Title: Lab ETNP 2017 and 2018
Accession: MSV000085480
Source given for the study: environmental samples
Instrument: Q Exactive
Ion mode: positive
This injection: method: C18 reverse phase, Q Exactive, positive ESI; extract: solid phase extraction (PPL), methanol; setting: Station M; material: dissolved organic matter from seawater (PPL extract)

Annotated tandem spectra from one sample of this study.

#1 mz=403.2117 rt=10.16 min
223.1488 (10, C17H19+), 251.1443 (12, C18H19O+), 265.1592 (17, C19H21O+), 269.1546 (13, C18H21O2+), 283.1699 (18, C19H23O2+), 293.1542 (17, C20H21O2+), 297.1850 (10, C20H25O2+), 311.1645 (26, C20H23O3+ (loss of C3H8O3)), 325.1800 (19, C21H25O3+ (loss of C2H6O3)), 339.1593 (11, C21H23O4+ (loss of C2H8O2)), 343.1910 (18, C21H27O4+ (loss of C2H4O2)), 353.1747 (15, C22H25O4+ (loss of CH6O2)), 371.1862 (26, C22H27O5+ (loss of CH4O)), 403.2098 (100, C23H31O6+ (precursor))
Annotation: The ion is C23H31O6+. Estimated probability 1.00.

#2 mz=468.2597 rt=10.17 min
267.1392 (31), 271.1693 (26, C18H23O2+), 285.1489 (25), 299.1647 (41), 327.1598 (55), 331.1910 (26, C20H27O4+), 341.1756 (38, C21H25O4+), 345.1697 (29), 355.1537 (27, C21H23O5+), 359.1865 (73, C21H27O5+), 373.2010 (45, C22H29O5+ (loss of C2H9NO3)), 387.1795 (53, C22H27O6+ (loss of C2H11NO2)), 391.2135 (33, C22H31O6+ (loss of C2H7NO2)), 419.2056 (100, C23H31O7+ (loss of CH7NO))
Annotation: The ion is C24H38NO8+. Estimated probability 1.00.

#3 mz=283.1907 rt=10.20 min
85.1013 (32, C6H13+), 95.0856 (55, C7H11+), 107.0856 (35, C8H11+), 109.1013 (100, C8H13+), 121.1013 (40, C9H13+), 123.1169 (66, C9H15+), 139.0755 (30, C8H11O2+), 163.1483 (59, C12H19+), 165.1640 (54, C12H21+), 181.0862 (29, C10H13O3+), 205.1589 (41, C14H21O+ (loss of C2H6O3)), 209.1538 (56, C13H21O2+ (loss of C3H6O2)), 233.1540 (36, C15H21O2+ (loss of CH6O2)), 283.1910 (73, C16H27O4+ (precursor))
Annotation: Tentative composition C16H27O4+. Estimated probability 0.89.

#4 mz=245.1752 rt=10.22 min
81.0702 (11, C6H9+), 85.0287 (11, C4H5O2+), 93.0700 (14, C7H9+), 95.0857 (12, C7H11+), 97.0650 (20, C6H9O+), 107.0857 (20, C8H11+), 111.1170 (9, C8H15+), 121.1015 (11, C9H13+), 135.1171 (100, C10H15+), 145.1015 (12, C11H13+), 153.1277 (72, C10H17O+ (loss of C3H8O3)), 163.1120 (24, C11H15O+ (loss of C2H10O3)), 185.1330 (15), 231.1597 (85, C12H23O4+ (loss of CH2))
Annotation: Likely formula C13H24O4 ([M+H]+, ion C13H25O4+). Estimated probability 0.98.
Candidates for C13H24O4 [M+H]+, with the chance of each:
  Dimethyl undecanedioate, COC(=O)CCCCCCCCCC(=O)OC, p=0.14
  12-methoxy-12-oxododecanoic acid, COC(=O)CCCCCCCCCCC(=O)O, p=0.04
  not listed, p=0.82

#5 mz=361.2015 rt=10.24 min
157.1015 (25, C12H13+), 209.1337 (30, C16H17+), 223.1490 (33, C17H19+), 227.1440 (37, C16H19O+), 241.1229 (31, C16H17O2+), 241.1584 (33, C17H21O+), 255.1382 (25, C17H19O2+), 269.1542 (62, C18H21O2+ (loss of C3H8O3)), 283.1697 (49, C19H23O2+ (loss of C2H6O3)), 287.1647 (25, C18H23O3+ (loss of C3H6O2)), 301.1803 (70, C19H25O3+ (loss of C2H4O2)), 311.1652 (39, C20H23O3+ (loss of CH6O2)), 329.1749 (83, C20H25O4+ (loss of CH4O)), 361.2000 (100, C21H29O5+ (precursor))
Annotation: The ion is C21H29O5+. Estimated probability 1.00.

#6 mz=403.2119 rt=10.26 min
251.1436 (14, C18H19O+), 265.1595 (13, C19H21O+), 269.1552 (12), 283.1708 (13, C19H23O2+), 293.1552 (13, C20H21O2+), 297.1864 (14, C20H25O2+), 311.1655 (21, C20H23O3+ (loss of C3H8O3)), 325.1815 (16, C21H25O3+ (loss of C2H6O3)), 329.1758 (10, C20H25O4+ (loss of C3H6O2)), 339.1599 (11, C21H23O4+ (loss of C2H8O2)), 343.1924 (15), 353.1764 (11, C22H25O4+ (loss of CH6O2)), 371.1843 (18), 403.2114 (100, C23H31O6+ (precursor))
Annotation: The ion is C23H31O6+. Estimated probability 1.00.

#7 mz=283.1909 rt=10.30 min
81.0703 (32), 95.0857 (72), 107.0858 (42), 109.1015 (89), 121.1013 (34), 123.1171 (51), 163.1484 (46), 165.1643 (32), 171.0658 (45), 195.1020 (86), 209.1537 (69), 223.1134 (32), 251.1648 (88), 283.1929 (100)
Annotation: Unknown.

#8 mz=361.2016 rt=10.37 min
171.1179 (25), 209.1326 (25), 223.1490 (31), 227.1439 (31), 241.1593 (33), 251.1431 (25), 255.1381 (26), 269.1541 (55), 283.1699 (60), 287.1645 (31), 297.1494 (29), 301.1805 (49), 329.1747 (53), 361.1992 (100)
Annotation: Not annotated.

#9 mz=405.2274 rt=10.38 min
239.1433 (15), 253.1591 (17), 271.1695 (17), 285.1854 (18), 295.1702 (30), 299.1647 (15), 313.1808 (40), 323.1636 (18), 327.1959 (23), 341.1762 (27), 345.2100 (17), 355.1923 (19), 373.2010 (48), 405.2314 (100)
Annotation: Unassigned.

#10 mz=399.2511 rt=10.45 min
83.0858 (28, C6H11+), 98.9843 (19, H4O4P+), 101.0963 (38, C6H13O+ from *CCOCCCC), 125.0000 (6, C2H6O4P+), 143.0106 (18, C2H8O5P+), 199.0733 (100, C6H16O5P+), 243.0995 (3, C8H20O6P+), 299.1624 (37, C12H28O6P+ from *OP(=O)(OCCOCCCC)OCCOCCCC), 399.2535 (5, C18H40O7P+ (precursor))
Annotation: Tri(butoxyethyl)phosphate, C18H39O7P, [M+H]+, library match (level 2). SMILES CCCCOCCOP(=O)(OCCOCCCC)OCCOCCCC

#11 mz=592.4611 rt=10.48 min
81.0702 (8, C6H9+), 83.0858 (8, C6H11+), 95.0857 (12, C7H11+), 97.1013 (4), 105.9957 (5, C2H4NO2S+), 109.1014 (9, C8H13+), 123.1170 (5, C9H15+), 124.0065 (38, C2H6NO3S+), 252.2690 (11, C17H34N+), 334.2416 (100, C17H36NO3S+), 352.2522 (71, C17H38NO4S+), 556.4417 (15, C32H62NO4S+ (loss of 2 H2O)), 574.4507 (23, C32H64NO5S+ (loss of H2O))
Annotation: Likely formula C32H65NO6S ([M+H]+, ion C32H66NO6S+). Estimated probability 0.94.
Candidates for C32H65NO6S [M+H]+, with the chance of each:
  CC(C)CCCCCCCCCCCC(O)C(CS(=O)(=O)O)NC(=O)C(O)CCCCCCCCCCC(C)C, p=0.23
  CCCCCCCCCCCCCCC(O)C(CS(=O)(=O)O)NC(=O)C(O)CCCCCCCCCCCCC, p=0.03
  not listed, p=0.74

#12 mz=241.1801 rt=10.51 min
81.0702 (24, C6H9+), 93.0700 (36, C7H9+), 95.0857 (100, C7H11+), 107.0857 (51, C8H11+), 109.1014 (90, C8H13+), 111.0807 (17, C7H11O+), 121.1014 (39, C9H13+), 123.1170 (53, C9H15+), 125.0599 (24, C7H9O2+), 135.1170 (23, C10H15+), 139.0755 (74, C8H11O2+), 153.0912 (74, C9H13O2+ (loss of C5H12O)), 163.1484 (44, C12H19+ (loss of C2H6O3)), 209.1540 (25, C13H21O2+ (loss of CH4O))
Annotation: The ion is C14H25O3+. Estimated probability 0.99.

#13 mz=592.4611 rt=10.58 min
81.0702 (9, C6H9+), 83.0857 (8, C6H11+), 95.0858 (9, C7H11+), 97.1014 (3), 105.9963 (5, C2H4NO2S+), 109.1014 (8, C8H13+), 121.1013 (3), 123.1171 (6, C9H15+), 124.0065 (41, C2H6NO3S+), 252.2688 (10, C17H34N+), 334.2417 (100, C17H36NO3S+), 352.2523 (68, C17H38NO4S+), 556.4406 (17, C32H62NO4S+ (loss of 2 H2O)), 574.4512 (28, C32H64NO5S+ (loss of H2O))
Annotation: Likely formula C32H65NO6S ([M+H]+, ion C32H66NO6S+). Estimated probability 0.94.
Candidates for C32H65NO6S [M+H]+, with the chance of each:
  CC(C)CCCCCCCCCCCC(O)C(CS(=O)(=O)O)NC(=O)C(O)CCCCCCCCCCC(C)C, p=0.23
  CCCCCCCCCCCCCCC(O)C(CS(=O)(=O)O)NC(=O)C(O)CCCCCCCCCCCCC, p=0.03
  not listed, p=0.74

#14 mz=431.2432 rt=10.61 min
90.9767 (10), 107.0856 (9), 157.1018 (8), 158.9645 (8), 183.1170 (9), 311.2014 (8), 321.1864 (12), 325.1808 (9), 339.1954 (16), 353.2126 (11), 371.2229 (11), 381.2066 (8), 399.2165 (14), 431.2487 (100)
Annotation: No annotation.

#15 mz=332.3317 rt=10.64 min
91.0544 (43, C7H7+), 195.9707 (2), 240.2690 (24, C16H34N+ (loss of C7H8)), 272.1720 (2), 283.1690 (2), 291.1926 (1), 300.1677 (1), 300.2011 (2), 332.3317 (100, C23H42N+ (precursor))
Annotation: [M]+ of C23H42N: Benzyl-dimethyl-tetradecylammonium, CCCCCCCCCCCCCC[N+](C)(C)Cc1ccccc1, or an isomer much like it. Estimated probability 0.97.
Candidates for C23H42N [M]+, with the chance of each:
  Benzyl-dimethyl-tetradecylammonium, CCCCCCCCCCCCCC[N+](C)(C)Cc1ccccc1, p=0.97
  not listed, p=0.03

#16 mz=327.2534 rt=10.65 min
81.0702 (8, C6H9+), 93.0701 (5, C7H9+), 95.0493 (5, C6H7O+), 95.0856 (8, C7H11+), 99.0805 (5, C6H11O+), 109.1014 (6, C8H13+), 113.0962 (4, C7H13O+), 121.1013 (4, C9H13+), 151.1119 (8, C10H15O+), 165.1277 (8, C11H17O+), 277.2167 (59, C18H29O2+ (loss of CH6O2)), 295.2272 (100, C18H31O3+ (loss of CH4O)), 309.2431 (7, C19H33O3+ (loss of H2O)), 327.2512 (39, C19H35O4+ (precursor))
Annotation: Likely formula C19H34O4 ([M+H]+, ion C19H35O4+). Estimated probability 0.99.
Candidates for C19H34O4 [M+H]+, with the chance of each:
  methyl 9,12-dioxooctadecanoate, CCCCCCC(=O)CCC(=O)CCCCCCCC(=O)OC, p=0.22
  methyl 8,11-dioxooctadecanoate, CCCCCCCC(=O)CCC(=O)CCCCCCC(=O)OC, p=0.03
  not listed, p=0.75

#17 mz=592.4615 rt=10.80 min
81.0700 (8, C6H9+), 83.0858 (7, C6H11+), 95.0857 (12, C7H11+), 97.1014 (6, C7H13+), 105.9961 (4), 109.1015 (10, C8H13+), 121.1014 (3), 123.1170 (6, C9H15+), 124.0065 (41, C2H6NO3S+), 252.2689 (13, C17H34N+), 334.2415 (100, C17H36NO3S+), 352.2521 (72, C17H38NO4S+), 556.4400 (11, C32H62NO4S+ (loss of 2 H2O)), 574.4508 (23, C32H64NO5S+ (loss of H2O))
Annotation: Likely formula C32H65NO6S ([M+H]+, ion C32H66NO6S+). Estimated probability 0.94.
Candidates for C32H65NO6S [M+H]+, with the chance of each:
  CC(C)CCCCCCCCCCCC(O)C(CS(=O)(=O)O)NC(=O)C(O)CCCCCCCCCCC(C)C, p=0.23
  CCCCCCCCCCCCCCC(O)C(CS(=O)(=O)O)NC(=O)C(O)CCCCCCCCCCCCC, p=0.03
  not listed, p=0.74

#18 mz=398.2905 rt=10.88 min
95.0858 (6, C7H11+), 107.0856 (18, C8H11+), 109.1012 (5, C8H13+), 121.1013 (11, C9H13+), 123.1169 (4, C9H15+), 149.0965 (11, C10H13O+), 181.1225 (100, C11H17O2+), 289.1583 (5), 321.1853 (8), 321.2432 (10, C20H33O3+ (loss of C2H7NO2)), 349.1800 (5), 349.2371 (6, C21H33O4+ (loss of CH7NO)), 357.1472 (27), 357.1991 (5)
Annotation: The ion is C22H40NO5+. Estimated probability 0.94.

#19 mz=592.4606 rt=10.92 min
81.0702 (6, C6H9+), 83.0859 (7, C6H11+), 95.0859 (10, C7H11+), 97.1013 (7, C7H13+), 105.9956 (4, C2H4NO2S+), 109.1013 (12, C8H13+), 121.1013 (4), 123.1165 (5, C9H15+), 124.0065 (36, C2H6NO3S+), 252.2695 (12, C17H34N+), 334.2414 (100, C17H36NO3S+), 352.2520 (74, C17H38NO4S+), 556.4399 (13, C32H62NO4S+ (loss of 2 H2O)), 574.4512 (25, C32H64NO5S+ (loss of H2O))
Annotation: Likely formula C32H65NO6S ([M+H]+, ion C32H66NO6S+). Estimated probability 0.95.
Candidates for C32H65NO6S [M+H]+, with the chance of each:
  CC(C)CCCCCCCCCCCC(O)C(CS(=O)(=O)O)NC(=O)C(O)CCCCCCCCCCC(C)C, p=0.23
  CCCCCCCCCCCCCCC(O)C(CS(=O)(=O)O)NC(=O)C(O)CCCCCCCCCCCCC, p=0.03
  not listed, p=0.74

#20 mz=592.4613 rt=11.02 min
81.0702 (10, C6H9+), 83.0859 (4), 95.0855 (11, C7H11+), 105.9959 (4), 107.0858 (3), 109.1015 (12, C8H13+), 123.1164 (7, C9H15+), 124.0065 (38, C2H6NO3S+), 252.2698 (12, C17H34N+), 320.2266 (4, C16H34NO3S+), 334.2417 (100, C17H36NO3S+), 352.2521 (72, C17H38NO4S+), 556.4420 (15, C32H62NO4S+ (loss of 2 H2O)), 574.4514 (24, C32H64NO5S+ (loss of H2O))
Annotation: Likely formula C32H65NO6S ([M+H]+, ion C32H66NO6S+). Estimated probability 0.94.
Candidates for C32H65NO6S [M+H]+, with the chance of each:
  CC(C)CCCCCCCCCCCC(O)C(CS(=O)(=O)O)NC(=O)C(O)CCCCCCCCCCC(C)C, p=0.23
  CCCCCCCCCCCCCCC(O)C(CS(=O)(=O)O)NC(=O)C(O)CCCCCCCCCCCCC, p=0.03
  not listed, p=0.74

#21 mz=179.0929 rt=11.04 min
95.0605 (22, C5H7N2+ (loss of C3H4N2O)), 96.0558 (4, C4H6N3+ (loss of C4H5NO)), 97.0398 (4), 110.0715 (3), 120.0559 (5, C6H6N3+ (loss of C2H5NO)), 137.0824 (100, C6H9N4+ (loss of C2H2O)), 138.0666 (6, C6H8N3O+ (loss of C2H3N)), 179.0933 (23, C8H11N4O+ (precursor))
Annotation: The ion is C8H11N4O+. Estimated probability 1.00.

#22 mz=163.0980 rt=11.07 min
81.0450 (28, C4H5N2+ (loss of C4H6N2)), 82.0528 (24), 95.0605 (9, C5H7N2+ (loss of C3H4N2)), 97.0761 (9, C5H9N2+ (loss of C3H2N2)), 122.0714 (100, C6H8N3+ (loss of C2H3N)), 123.0792 (23, C6H9N3+•), 136.0871 (34, C7H10N3+ (loss of HCN)), 140.0820 (20), 163.0981 (77, C8H11N4+ (precursor))
Annotation: The ion is C8H11N4+. Estimated probability 1.00.

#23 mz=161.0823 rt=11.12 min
79.0293 (14, C4H3N2+ (loss of C4H6N2)), 93.0449 (17, C5H5N2+ (loss of C3H4N2)), 107.0607 (4), 120.0558 (100, C6H6N3+ (loss of C2H3N)), 121.0637 (46, C6H7N3+•), 134.0714 (9, C7H8N3+ (loss of HCN)), 138.0663 (24), 161.0825 (70, C8H9N4+ (precursor))
Annotation: The ion is C8H9N4+. Estimated probability 1.00.

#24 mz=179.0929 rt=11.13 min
95.0605 (23, C5H7N2+ (loss of C3H4N2O)), 96.0557 (5, C4H6N3+ (loss of C4H5NO)), 97.0397 (4, C4H5N2O+ (loss of C4H6N2)), 110.0714 (4, C5H8N3+ (loss of C3H3NO)), 120.0558 (6, C6H6N3+ (loss of C2H5NO)), 137.0824 (100, C6H9N4+ (loss of C2H2O)), 138.0662 (6, C6H8N3O+ (loss of C2H3N)), 138.1025 (3), 161.0825 (5, C8H9N4+ (loss of H2O)), 179.0932 (22, C8H11N4O+ (precursor))
Annotation: The ion is C8H11N4O+. Estimated probability 1.00.

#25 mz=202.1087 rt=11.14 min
79.0293 (6, C4H3N2+), 93.0450 (7, C5H5N2+), 120.0558 (22, C6H6N3+ (loss of C4H6N2)), 121.0639 (4), 134.0715 (4), 161.0824 (100, C8H9N4+ (loss of C2H3N)), 175.0982 (3), 179.0929 (17), 202.1089 (27, C10H12N5+ (precursor))
Annotation: The ion is C10H12N5+. Estimated probability 1.00.

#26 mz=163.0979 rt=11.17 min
81.0450 (30, C4H5N2+ (loss of C4H6N2)), 82.0528 (26), 95.0605 (9, C5H7N2+ (loss of C3H4N2)), 97.0761 (12, C5H9N2+ (loss of C3H2N2)), 122.0714 (100, C6H8N3+ (loss of C2H3N)), 123.0792 (24, C6H9N3+•), 136.0871 (38, C7H10N3+ (loss of HCN)), 140.0820 (17), 163.0980 (77, C8H11N4+ (precursor))
Annotation: The ion is C8H11N4+. Estimated probability 1.00.

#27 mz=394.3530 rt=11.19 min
80.0412 (3), 85.1015 (17, C6H13+), 89.0598 (100), 95.0856 (5, C7H11+), 97.1011 (4, C7H13+), 107.0705 (8, C4H11O3+), 111.1171 (5, C8H15+), 133.0862 (49), 139.9485 (4), 141.0585 (4), 151.0974 (9, C6H15O4+), 177.1121 (9), 195.1230 (43, C8H19O5+), 377.3262 (47, C21H45O5+ (loss of NH3))
Annotation: Likely formula C21H44O5 ([M+NH4]+, ion C21H48NO5+). Class: Organooxygen compounds. Estimated probability 0.94.
Candidates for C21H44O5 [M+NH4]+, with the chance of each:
  2-[2-[2-(2-tridecoxyethoxy)ethoxy]ethoxy]ethanol, CCCCCCCCCCCCCOCCOCCOCCOCCO, p=0.13
  2-[2-[2-(2-tridecan-7-yloxyethoxy)ethoxy]ethoxy]ethanol, CCCCCCC(CCCCCC)OCCOCCOCCOCCO, p=0.06
  CCCCCCCCCCCC(C)OCCOCCOCCOCCO (in silico), p=0.04
  not listed, p=0.77

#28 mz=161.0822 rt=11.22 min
79.0293 (14, C4H3N2+ (loss of C4H6N2)), 93.0449 (17, C5H5N2+ (loss of C3H4N2)), 107.0604 (3), 120.0558 (100, C6H6N3+ (loss of C2H3N)), 121.0637 (47, C6H7N3+•), 134.0716 (9, C7H8N3+ (loss of HCN)), 138.0664 (23), 161.0825 (70, C8H9N4+ (precursor))
Annotation: The ion is C8H9N4+. Estimated probability 1.00.

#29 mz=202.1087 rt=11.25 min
79.0294 (8, C4H3N2+), 93.0448 (9, C5H5N2+), 120.0558 (23, C6H6N3+ (loss of C4H6N2)), 121.0637 (5), 134.0715 (6, C7H8N3+ (loss of C3H4N2)), 161.0825 (100, C8H9N4+ (loss of C2H3N)), 175.0985 (3), 179.0930 (17), 202.1090 (31, C10H12N5+ (precursor))
Annotation: The ion is C10H12N5+. Estimated probability 0.99.

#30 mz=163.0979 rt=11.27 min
81.0450 (29, C4H5N2+ (loss of C4H6N2)), 82.0528 (25), 95.0605 (11, C5H7N2+ (loss of C3H4N2)), 97.0762 (12, C5H9N2+ (loss of C3H2N2)), 121.0761 (3), 122.0715 (100, C6H8N3+ (loss of C2H3N)), 123.0792 (23, C6H9N3+•), 136.0872 (40, C7H10N3+ (loss of HCN)), 140.0820 (15), 163.0981 (77, C8H11N4+ (precursor))
Annotation: The ion is C8H11N4+. Estimated probability 1.00.

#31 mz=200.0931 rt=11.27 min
107.0605 (3), 109.0397 (30), 118.0402 (62, C6H4N3+ (loss of C4H6N2)), 120.0557 (4), 132.0563 (10, C7H6N3+ (loss of C3H4N2)), 133.0636 (14, C7H7N3+•), 136.0508 (92), 159.0669 (100, C8H7N4+ (loss of C2H3N)), 160.0746 (59, C8H8N4+•), 173.0825 (9, C9H9N4+ (loss of HCN)), 177.0773 (9), 200.0932 (59, C10H10N5+ (precursor))
Annotation: The ion is C10H10N5+. Estimated probability 0.93.

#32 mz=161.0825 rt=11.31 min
79.0294 (13, C4H3N2+ (loss of C4H6N2)), 93.0449 (16, C5H5N2+ (loss of C3H4N2)), 107.0606 (3), 120.0559 (100, C6H6N3+ (loss of C2H3N)), 121.0638 (49, C6H7N3+•), 134.0717 (9, C7H8N3+ (loss of HCN)), 138.0665 (25), 161.0825 (71, C8H9N4+ (precursor))
Annotation: The ion is C8H9N4+. Estimated probability 1.00.

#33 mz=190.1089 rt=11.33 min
80.0498 (24, C5H6N+), 107.0605 (12, C6H7N2+ (loss of C3H5N3)), 108.0555 (19, C5H6N3+ (loss of C4H6N2)), 110.0715 (7, C5H8N3+ (loss of C4H4N2)), 122.0715 (9, C6H8N3+ (loss of C3H4N2)), 124.0872 (22, C6H10N3+ (loss of C3H2N2)), 148.0740 (10, C7H8N4+•), 148.0865 (17, C8H10N3+ (loss of CH2N2)), 149.0235 (12), 149.0822 (100, C7H9N4+ (loss of C2H3N)), 150.0904 (12, C7H10N4+•), 163.0975 (9, C8H11N4+ (loss of HCN)), 173.0826 (12, C9H9N4+ (loss of NH3)), 190.1085 (38, C9H12N5+ (precursor))
Annotation: The ion is C9H12N5+. Estimated probability 0.99.
